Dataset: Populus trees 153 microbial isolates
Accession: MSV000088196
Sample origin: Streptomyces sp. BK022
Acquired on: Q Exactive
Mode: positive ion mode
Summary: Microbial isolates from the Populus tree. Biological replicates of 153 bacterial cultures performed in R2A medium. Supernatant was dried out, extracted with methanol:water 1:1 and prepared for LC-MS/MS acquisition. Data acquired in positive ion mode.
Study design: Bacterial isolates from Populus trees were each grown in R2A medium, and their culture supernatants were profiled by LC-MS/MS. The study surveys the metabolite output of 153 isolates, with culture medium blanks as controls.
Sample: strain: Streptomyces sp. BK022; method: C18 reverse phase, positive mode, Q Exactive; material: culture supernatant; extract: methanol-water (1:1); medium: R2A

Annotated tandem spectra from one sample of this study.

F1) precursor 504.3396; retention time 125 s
large: m/z 504.3398 [C23H46N5O7+ (precursor)], 386.2292 [C18H32N3O6+ (C5H14N2O lost)], 319.2345 [C14H31N4O4+ (C9H15NO3 lost)], 201.1236 [C9H17N2O3+], 186.1127 [C9H16NO3+]
medium: m/z 385.2454 [C18H33N4O5+ (C5H13NO2 lost)], 320.2182 [C14H30N3O5+ (C9H16N2O2 lost)], 263.1396 [C14H19N2O3+], 185.1286 [C9H17N2O2+], 168.1023 [C9H14NO2+]
small: m/z 442.2300, 387.2336, 320.2375, 304.2234 [C14H30N3O4+], 267.1344 [C13H19N2O4+], 202.1272, 187.1162, 183.1131 [C9H15N2O2+], 166.0863 [C9H12NO2+], 129.1024 [C6H13N2O+], 119.1180 [C5H15N2O+], 100.0395 [C4H6NO2+]
Identity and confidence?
Ion C23H46N5O7+, likely [M+H]+ of C23H45N5O7; structure open. Likely class: Fatty Acyls. Confidence 1.00.
Structure candidates for C23H45N5O7 [M+H]+, most likely first: NCCCCCN(O)C(=O)CCC(=O)NCCCCCN(O)C(=O)CCC(=O)NCCCCCO (in silico) 16%; not listed 84%

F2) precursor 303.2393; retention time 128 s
large: m/z 303.2395 [C14H31N4O3+ (precursor)], 185.1288 [C9H17N2O2+ (C5H14N2O lost)]
medium: m/z 263.1395, 201.1236 [C9H17N2O3+ (C5H14N2 lost)]
small: m/z 299.0923, 294.1377, 243.1344, 235.1445, 211.1233, 197.1287, 186.1322, 168.1022, 165.1025 [C9H13N2O+ (C5H18N2O2 lost)], 154.0864 [C8H12NO2+ (C6H19N3O lost)], 144.1021 [C7H14NO2+ (C7H17N3O lost)], 136.0759 [C8H10NO+ (C6H21N3O2 lost)], 132.1021 [C6H14NO2+ (C8H17N3O lost)], 130.0500 [C5H8NO3+ (C9H23N3 lost)], 119.1181 [C5H15N2O+ (C9H16N2O2 lost)], 103.1231 [C5H15N2+], 102.0915 [C5H12NO+], 100.0395 [C4H6NO2+]
Annotation?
Ion C14H31N4O3+, likely [M+H]+ of C14H30N4O3; structure open. Confidence 0.91.
Structure candidates for C14H30N4O3 [M+H]+, most likely first: NCCCCCNC(=O)CCC(=O)N(O)CCCCCN (in silico) 21%; not listed 79%

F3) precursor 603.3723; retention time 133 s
large: m/z 603.3720 [C27H51N6O9+ (precursor)], 419.2507 [C18H35N4O7+ (C9H16N2O2 lost)], 385.2451, 201.1236 [C9H17N2O3+]
medium: m/z 503.3556 [C23H47N6O6+ (C4H4O3 lost)], 285.1448 [C13H21N2O5+], 267.1343 [C13H19N2O4+], 219.1343 [C9H19N2O4+], 185.1288 [C9H17N2O2+]
small: m/z 420.2533, 403.2555 [C18H35N4O6+], 386.2482, 319.2343 [C14H31N4O4+], 303.2390 [C14H31N4O3+], 301.1394 [C13H21N2O6+], 247.1292 [C10H19N2O5+], 243.1342 [C11H19N2O4+], 229.1185 [C10H17N2O4+], 183.1129 [C9H15N2O2+], 168.1021 [C9H14NO2+], 132.1020 [C6H14NO2+], 100.0394 [C4H6NO2+]
Identity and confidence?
Ion C27H51N6O9+, likely [M+H]+ of C27H50N6O9; structure open. Confidence 0.98.
Structure candidates for C27H50N6O9 [M+H]+, most likely first: NCCCCCNC(=O)CCC(=O)N(O)CCCCCNC(=O)CCC(=O)N(O)CCCCCNC(=O)CCC(=O)O (in silico) 12%; not listed 88%

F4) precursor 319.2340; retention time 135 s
large: m/z 319.2343 [C14H31N4O4+ (precursor)], 201.1235 [C9H17N2O3+ (C5H14N2O lost)]
medium: m/z 119.1180 [C5H15N2O+], 102.0914 [C5H12NO+]
small: m/z 202.1270, 165.1024 [C9H13N2O+ (C5H18N2O3 lost)], 154.0864 [C8H12NO2+ (C6H19N3O2 lost)], 100.0394 [C4H6NO2+]
What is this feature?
Ion C14H31N4O4+, likely [M+H]+ of C14H30N4O4; structure open. Confidence 0.90.
Structure candidates for C14H30N4O4 [M+H]+, most likely first: NCCCCCN(O)C(=O)CCC(=O)NCCCCCNO (in silico) 17%; NCCCCCN(O)C(=O)CCC(=O)N(O)CCCCCN (in silico) 4%; not listed 79%

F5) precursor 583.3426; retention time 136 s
large: m/z 583.3431 [C25H48N6NaO8+ (precursor)], 483.2432 [C20H36N4NaO8+ (C5H12N2 lost)]
medium: m/z 383.2271 [C16H32N4NaO5+]
small: m/z 523.3223 [C23H44N6NaO6+ (C2H4O2 lost)], 484.2464, 423.2221 [C18H32N4NaO6+ (C7H16N2O2 lost)], 323.2058, 283.1268 [C11H20N2NaO5+], 223.1055 [C9H16N2NaO3+], 183.1106 [C7H16N2NaO2+]
What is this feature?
[M+Na]+ of C25H48N6O8: deferoxamine, CC(=O)N(O)CCCCCNC(=O)CCC(=O)N(O)CCCCCNC(=O)CCC(=O)N(O)CCCCCN, or an isomer much like it. Likely class: Fatty Acyls. Confidence 1.00.
Structure candidates for C25H48N6O8 [M+Na]+, most likely first: deferoxamine, CC(=O)N(O)CCCCCNC(=O)CCC(=O)N(O)CCCCCNC(=O)CCC(=O)N(O)CCCCCN 36%; CCCC(CNC(=O)CCC(=O)N(O)CCCCCN)N(O)C(=O)CCC(=O)NCCCCCN(O)C(C)=O 10%; CCC(=O)N(C(=O)N(O)CCCCCN)C(CC)CCN(O)C(=O)CCC(=O)NCCCCCN(O)C(C)=O 9%; CC(=O)ONCCCCCNC(=O)CCC(=O)N(O)CCCCCNC(=O)CCC(=O)N(O)CCCCCN 8%; not listed 37%

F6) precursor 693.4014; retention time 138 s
large: m/z 693.4038 [C30H57N6O12+ (precursor)], 357.1660, 243.1342 [C11H19N2O4+], 201.1235 [C9H17N2O3+]
medium: m/z 675.3932 [C30H55N6O11+ (H2O lost)], 639.3714 [C30H51N6O9+ (3 H2O lost)], 443.2505, 433.2658 [C19H37N4O7+], 401.2399, 397.2448, 319.2342 [C14H31N4O4+], 283.1289 [C13H19N2O5+], 197.1286 [C10H17N2O2+], 183.1130 [C9H15N2O2+]
small: m/z 640.3745, 627.3732 [C29H51N6O9+ (CH6O3 lost)], 415.2555, 385.2448, 279.1340 [C14H19N2O4+], 227.1393 [C11H19N2O3+], 165.1025 [C9H13N2O+], 102.0915 [C5H12NO+]
Identity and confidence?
Ion C30H57N6O12+, likely [M+H]+ of C30H56N6O12; structure open. Likely class: Fatty Acyls. Confidence 0.93.
Structure candidates for C30H56N6O12 [M+H]+, most likely first: NCCCCCN(O)C(=O)CCC(=O)NCCCCCN(O)C(=O)CCC(=O)NCCCCCN(O)C(=O)CCC(=O)OCC(O)CO (in silico) 12%; not listed 88%

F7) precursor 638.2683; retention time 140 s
large: m/z 638.2725 [C32H35F3N7O4+ (precursor)], 360.1042
medium: m/z 342.0938, 245.0774
small: m/z 620.2612 [C32H33F3N7O3+ (H2O lost)], 525.1836 [C29H23F2N6O2+ (C3H12FNO2 lost)], 473.1879, 461.1673, 445.1926, 427.1837, 344.1456, 332.1098, 314.0988, 277.1184 [C14H17N2O4+], 231.0625, 217.0821 [C14H11F2+], 199.0716 [C8H11N2O4+], 166.0867, 130.0500 [C5H8NO3+], 129.1024 [C6H13N2O+], 120.0808 [C8H10N+], 102.0550 [C4H8NO2+]
Best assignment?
Level 4: C32H34F3N7O4 | [M+H]+.

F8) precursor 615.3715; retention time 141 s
large: m/z 615.3711 [C28H51N6O9+ (precursor)], 319.2344 [C14H31N4O4+], 297.1450 [C14H21N2O5+], 201.1236 [C9H17N2O3+]
medium: m/z 527.3558 [C25H47N6O6+ (C3H4O3 lost)], 279.1342 [C14H19N2O4+], 198.1127 [C10H16NO3+], 168.1021 [C9H14NO2+]
small: m/z 528.3607, 496.1611, 415.2542 [C19H35N4O6+], 414.1570, 320.2378, 298.1481, 180.1022 [C10H14NO2+], 100.0395 [C4H6NO2+]
Identity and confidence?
Composition C28H51N6O9+; not identified further. Another ion of the same compound would help confirm this. Confidence 0.91.

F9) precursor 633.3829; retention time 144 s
large: m/z 391.2557 [C17H35N4O6+], 243.1344 [C11H19N2O4+], 201.1236 [C9H17N2O3+]
medium: m/z 633.3826 [C28H53N6O10+ (precursor)], 443.2507 [C20H35N4O7+ (C8H18N2O3 lost)], 191.1393 [C8H19N2O3+]
small: m/z 401.2401, 392.2590, 361.2450 [C16H33N4O5+], 244.1379, 165.1026 [C9H13N2O+], 102.0915 [C5H12NO+]
What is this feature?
Ion C28H53N6O10+, likely [M+H]+ of C28H52N6O10; structure open. Confidence 0.96.
Structure candidates for C28H52N6O10 [M+H]+, most likely first: CC(=O)N(O)CCCCCNC(=O)CCC(=O)N(O)CCCCCNC(=O)CCC(=O)N(O)CCCCCNC(=O)C(C)O (in silico) 20%; not listed 80%

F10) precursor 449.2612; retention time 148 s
large: m/z 449.2614 [C19H37N4O8+ (precursor)], 249.1449 [C10H21N2O5+], 201.1236 [C9H17N2O3+]
medium: m/z 319.2346 [C14H31N4O4+ (C5H6O4 lost)], 102.0915 [C5H12NO+]
small: m/z 359.2660 [C17H35N4O4+ (C2H2O4 lost)], 345.2504 [C16H33N4O4+ (C3H4O4 lost)], 331.1507 [C14H23N2O7+ (C5H14N2O lost)], 250.1485, 100.0394 [C4H6NO2+]
What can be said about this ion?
Ion C19H37N4O8+, likely [M+H]+ of C19H36N4O8; structure open. Confidence 0.95.

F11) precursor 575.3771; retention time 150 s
large: m/z 575.3770 [C26H51N6O8+ (precursor)], 319.2343 [C14H31N4O4+], 257.1499 [C12H21N2O4+], 201.1235 [C9H17N2O3+]
medium: m/z 457.2661 [C21H37N4O7+ (C5H14N2O lost)], 401.2399 [C18H33N4O6+ (C8H18N2O2 lost)], 299.1006
small: m/z 375.2607 [C17H35N4O5+], 320.2379, 258.1536, 202.1271, 183.1130 [C9H15N2O2+], 165.1024 [C9H13N2O+], 102.0914 [C5H12NO+]
Best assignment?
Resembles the [M+H]+ spectrum of deferoxamine (CC(=O)N(O)CCCCCNC(=O)CCC(=O)N(O)CCCCCNC(=O)CCC(=O)N(O)CCCCCN, m/z 561.3606); the precursor differs by +CH2. So [M+H]+ of C26H50N6O8. Probably one more CH2 (methylated form or homolog); the site is not known. Treat the relationship as a lead only.

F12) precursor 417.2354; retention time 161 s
large: m/z 286.1402 [C12H20N3O5+ (C6H13NO2 lost)], 258.1454 [C11H20N3O4+ (C7H13NO3 lost)], 245.1863 [C12H25N2O3+ (C6H8N2O4 lost)], 240.1347 [C11H18N3O3+ (C7H15NO4 lost)], 173.0559 [C6H9N2O4+]
medium: m/z 241.1187 [C11H17N2O4+ (C7H16N2O3 lost)], 201.1235 [C9H17N2O3+], 132.1021 [C6H14NO2+], 116.0708 [C5H10NO2+]
small: m/z 376.2209, 287.1432, 263.0814, 259.1487, 243.1341 [C11H19N2O4+ (C7H14N2O3 lost)], 239.1392 [C12H19N2O3+ (C6H14N2O4 lost)], 173.0922 [C7H13N2O3+], 172.0721 [C6H10N3O3+], 145.0611 [C5H9N2O3+], 143.1180 [C7H15N2O+], 137.0460 [C5H5N4O+], 127.0503 [C5H7N2O2+], 120.0810 [C8H10N+]
What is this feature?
Ion C18H33N4O7+, likely [M+H]+ of C18H32N4O7; structure open. Confidence 0.97.

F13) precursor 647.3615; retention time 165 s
large: m/z 405.2349 [C17H33N4O7+], 243.1343 [C11H19N2O4+], 201.1236 [C9H17N2O3+]
small: m/z 443.2487 [C19H39O11+], 401.2401, 361.2451 [C16H33N4O5+], 283.1294, 244.1380, 213.1234, 205.1185 [C8H17N2O4+], 202.1269, 183.1130 [C9H15N2O2+], 165.1023 [C9H13N2O+], 144.1020 [C7H14NO2+]
What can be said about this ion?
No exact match. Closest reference: deferoxamine, CC(=O)N(O)CCCCCNC(=O)CCC(=O)N(O)CCCCCNC(=O)CCC(=O)N(O)CCCCCN ([M+H]+ 561.3606), shifted by +86.0004 (+C3H2O3). That gives C28H50N6O11 ([M+H]+). The formula is firmer than the structure.

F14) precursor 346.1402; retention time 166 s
large: m/z 213.1025 [C13H13N2O+ (C4H7NO4 lost)], 175.0868 [C10H11N2O+ (C7H9NO4 lost)], 172.0606 [C7H10NO4+ (C10H10N2O lost)], 130.0500 [C5H8NO3+]
medium: m/z 286.1190 [C15H16N3O3+ (C2H4O2 lost)], 241.0975 [C14H13N2O2+ (C3H7NO3 lost)], 183.0766 [C8H11N2O3+ (C9H9NO2 lost)], 158.0603 [C10H8NO+ (C7H12N2O4 lost)], 157.0763 [C10H9N2+ (C7H11NO5 lost)], 118.0652 [C8H8N+]
small: m/z 328.1296 [C17H18N3O4+ (H2O lost)], 300.0869 [C16H14NO5+ (CH6N2 lost)], 227.1391, 211.0716 [C9H11N2O4+ (C8H9NO lost)], 201.1236, 176.0901, 154.0501 [C7H8NO3+ (C10H12N2O2 lost)], 130.0653 [C9H8N+], 126.0552 [C6H8NO2+]
Which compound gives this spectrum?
Ion C17H20N3O5+, likely [M+H]+ of C17H19N3O5; structure open. Likely class: Carboxylic acids and derivatives. Confidence 0.98.

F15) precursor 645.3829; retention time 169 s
large: m/z 227.1393 [C11H19N2O3+]
medium: m/z 419.2505 [C18H35N4O7+], 219.1342 [C9H19N2O4+], 201.1235 [C9H17N2O3+]
small: m/z 228.1429, 185.1287 [C9H17N2O2+], 128.1071 [C7H14NO+]
Best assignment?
Ion C29H53N6O10+, likely [M+H]+ of C29H52N6O10; structure open. Likely class: Fatty Acyls. Confidence 0.97.
Structure candidates for C29H52N6O10 [M+H]+, most likely first: CC(=O)NCCCCCNC(=O)CCC(=O)N(O)CCCCCNC(=O)CCC(=O)N(O)CCCCCNC(=O)CCC(=O)O (in silico) 22%; CC(=O)N(O)CCCCCNC(=O)CCC(=O)N(O)CCCCCNC(=O)CCC(=O)N(O)CCCCCNC(=O)CCC=O 5%; not listed 73%

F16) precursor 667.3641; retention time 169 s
large: m/z 667.3646 [C29H52N6NaO10+ (precursor)]
medium: m/z 567.3486
small: m/z 568.3506, 567.3054 [C27H43N4O9+ (C2H9N2NaO lost)], 539.0552, 468.2530, 467.2482, 449.2370, 441.2328 [C18H34N4NaO7+], 423.2221, 392.1829 [C19H26N3O6+], 375.9279, 367.2322, 323.2059, 267.1321, 227.1034, 201.1238 [C9H17N2O3+], 167.1156 [C7H16N2NaO+], 136.0762 [C8H10NO+], 126.0093, 120.0809 [C8H10N+], 106.0629 [C5H9NNa+]
Which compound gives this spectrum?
Ion C29H52N6NaO10+, likely [M+Na]+ of C29H52N6O10; structure open. Confidence 0.93.

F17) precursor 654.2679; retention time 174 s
large: m/z 654.2681 [C31H37FN7O8+ (precursor)]
medium: m/z 537.2249
small: m/z 637.2537, 636.2585 [C31H35FN7O7+ (H2O lost)], 624.2701, 619.2335 [C31H32FN6O7+ (H2O + NH3 lost)], 618.2495 [C31H33FN7O6+ (2 H2O lost)], 591.2346 [C30H32FN6O6+ (CH5NO2 lost)], 554.2507, 554.1682 [C26H25FN5O8+ (C5H12N2 lost)], 538.2251, 471.1786, 421.1520, 377.2556, 376.1359, 336.1560, 295.0745 [C14H8FN6O+], 254.1509, 211.1447, 201.1236 [C9H17N2O3+], 166.0863 [C9H12NO2+], 129.1023 [C6H13N2O+]
What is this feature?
Formula only (level 4): C31H36FN7O8, [M+H]+.

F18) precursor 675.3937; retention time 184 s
large: m/z 433.2663 [C19H37N4O7+], 243.1343 [C11H19N2O4+], 201.1235 [C9H17N2O3+]
medium: m/z 233.1499 [C10H21N2O4+]
small: m/z 443.2509, 434.2697, 401.2399, 244.1380, 202.1274, 165.1025 [C9H13N2O+]
Identity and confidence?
Formula only (level 4): C30H54N6O11, [M+H]+.

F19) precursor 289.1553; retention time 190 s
large: m/z 271.1444 [C16H19N2O2+ (H2O lost)], 243.1495 [C15H19N2O+ (CH2O2 lost)], 186.1280 [C13H16N+ (C3H5NO3 lost)], 144.1021 [C7H14NO2+ (C9H7NO lost)]
medium: m/z 289.1549 [C16H21N2O3+ (precursor)], 244.1531, 226.1077, 130.0653 [C9H8N+ (C7H13NO3 lost)]
small: m/z 272.1479, 272.1134, 225.1237 [C11H17N2O3+ (C5H4 lost)], 187.1313
Identity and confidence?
Ion C16H21N2O3+, likely [M+H]+ of C16H20N2O3; structure open. Confidence 1.00.

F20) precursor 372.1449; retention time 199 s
large: m/z 354.1342 [C20H20NO5+ (H2O lost)]
medium: m/z 355.1376, 336.1236 [C20H18NO4+ (2 H2O lost)], 326.1393 [C19H20NO4+ (CH2O2 lost)], 308.1285 [C19H18NO3+ (CH2O2 + H2O lost)]
small: m/z 280.1336 [C18H18NO2+ (C2H4O4 lost)], 238.0867 [C15H12NO2+ (C5H10O4 lost)]
Which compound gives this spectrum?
Ion C20H22NO6+, likely [M+H]+ of C20H21NO6; structure open. Confidence 0.97.

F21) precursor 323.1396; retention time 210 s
large: m/z 305.1288 [C19H17N2O2+ (H2O lost)], 277.1339 [C18H17N2O+ (CH2O2 lost)], 220.1124 [C16H14N+ (C3H5NO3 lost)], 178.0865 [C10H12NO2+ (C9H7NO lost)], 132.0809 [C9H10N+ (C10H9NO3 lost)]
medium: m/z 323.1393 [C19H19N2O3+ (precursor)]
small: m/z 306.1324, 278.1373, 221.1158, 179.0898, 133.0842, 130.0653 [C9H8N+ (C10H11NO3 lost)]
What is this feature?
Ion C19H19N2O3+, likely [M+H]+ of C19H18N2O3; structure open. Confidence 0.90.
Structure candidates for C19H18N2O3 [M+H]+, most likely first: O=C(CNC(Cc1ccccc1)C(=O)O)c1c[nH]c2ccccc12 (in silico) 19%; not listed 81%

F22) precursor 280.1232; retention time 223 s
large: m/z 196.0654 [C7H10N5S+ (C5H8O lost)]
medium: m/z 280.1230 [C12H18N5OS+ (precursor)], 262.1125 [C12H16N5S+ (H2O lost)]
What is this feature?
Ion C12H18N5OS+, likely [M+H]+ of C12H17N5OS; structure open. Confidence 0.97.
Structure candidates for C12H17N5OS [M+H]+, most likely first: CSc1nc(NCC=C(C)CO)c2c(ncn2C)n1 19%; CSc1nc(NCC=C(C)CO)c2ncn(C)c2n1 (in silico) 6%; CSc1nc(N(C)CC=C(C)CO)c2[nH]cnc2n1 (in silico) 4%; not listed 71%

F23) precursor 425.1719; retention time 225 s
large: m/z 379.1658 [C22H23N2O4+ (CH2O2 lost)], 337.1551 [C20H21N2O3+ (C3H4O3 lost)]
medium: m/z 383.1606 [C21H23N2O5+ (C2H2O lost)], 338.1584, 333.1603 [C21H21N2O2+ (C2H4O4 lost)], 320.1285 [C20H18NO3+ (C3H7NO3 lost)], 274.1231 [C19H16NO+ (C4H9NO5 lost)], 231.1132 [C13H15N2O2+ (C10H10O4 lost)], 222.1281 [C16H16N+], 120.0809 [C8H10N+]
small: m/z 380.1696, 309.1606 [C19H21N2O2+ (C4H4O4 lost)], 291.1496 [C19H19N2O+ (C4H6O5 lost)], 172.0760 [C11H10NO+]
Best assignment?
Ion C23H25N2O6+, likely [M+H]+ of C23H24N2O6; structure open. Confidence 0.95.

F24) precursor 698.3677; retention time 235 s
large: m/z 698.3668 [C35H49FN7O7+ (precursor)]
medium: m/z 580.2556 [C30H35FN5O6+ (C5H14N2O lost)], 498.2502
small: m/z 682.3416, 681.3401 [C35H46FN6O7+ (NH3 lost)], 680.3560 [C35H47FN7O6+ (H2O lost)], 663.3327 [C35H44FN6O6+ (H2O + NH3 lost)], 652.3601 [C34H47FN7O5+ (CH2O2 lost)], 598.2664 [C30H37FN5O7+ (C5H12N2 lost)], 597.2824 [C30H38FN6O6+ (C5H11NO lost)], 582.2724 [C30H37FN5O6+ (C5H12N2O lost)], 581.3236, 581.2599, 579.2704, 554.2515 [C27H33FN7O5+ (C8H16O2 lost)], 552.2601, 499.2540, 481.2236, 454.1506 [C22H22N4O7+•], 416.1605, 399.1573, 398.1500
Best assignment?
C35H49FN7O7+ fits the precursor and fragments; [M+H]+ of C35H48FN7O7. Structure not assigned.

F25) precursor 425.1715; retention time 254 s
large: m/z 383.1607 [C21H23N2O5+ (C2H2O lost)], 379.1658 [C22H23N2O4+ (CH2O2 lost)], 337.1551 [C20H21N2O3+ (C3H4O3 lost)]
medium: m/z 380.1693, 338.1583, 333.1600 [C21H21N2O2+ (C2H4O4 lost)], 320.1287 [C20H18NO3+ (C3H7NO3 lost)], 222.1281 [C16H16N+], 120.0809 [C8H10N+]
small: m/z 384.1647, 309.1597 [C19H21N2O2+ (C4H4O4 lost)], 291.1490 [C19H19N2O+ (C4H6O5 lost)], 276.1386 [C19H18NO+ (C4H7NO5 lost)], 274.1230 [C19H16NO+ (C4H9NO5 lost)], 231.1133 [C13H15N2O2+ (C10H10O4 lost)]
Annotation?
Ion C23H25N2O6+, likely [M+H]+ of C23H24N2O6; structure open. Confidence 0.95.

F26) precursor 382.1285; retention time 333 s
large: m/z 336.1237 [C20H18NO4+ (CH2O2 lost)], 318.1130 [C20H16NO3+ (CH2O2 + H2O lost)], 274.1230 [C19H16NO+ (C2H4O5 lost)], 272.1074 [C19H14NO+ (C2H6O5 lost)], 246.1281 [C18H16N+ (C3H4O6 lost)], 166.0865 [C9H12NO2+], 120.0809 [C8H10N+]
medium: m/z 292.1340 [C19H18NO2+ (C2H2O4 lost)], 290.1181 [C19H16NO2+ (C2H4O4 lost)], 245.0688 [C13H11NO4+•], 189.0550 [C11H9O3+ (C10H11NO3 lost)], 183.0681 [C12H9NO+•], 145.0648 [C10H9O+], 129.0701 [C10H9+]
small: m/z 337.1273, 319.1165, 300.1021 [C20H14NO2+ (CH6O4 lost)], 275.1263, 244.0604 [C13H10NO4+ (C8H10O2 lost)], 171.0446 [C11H7O2+], 117.0700 [C9H9+], 103.0543 [C8H7+]
Best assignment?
Composition C21H20NO6+; not identified further. Likely class: Carboxylic acids and derivatives. Confidence 0.98.
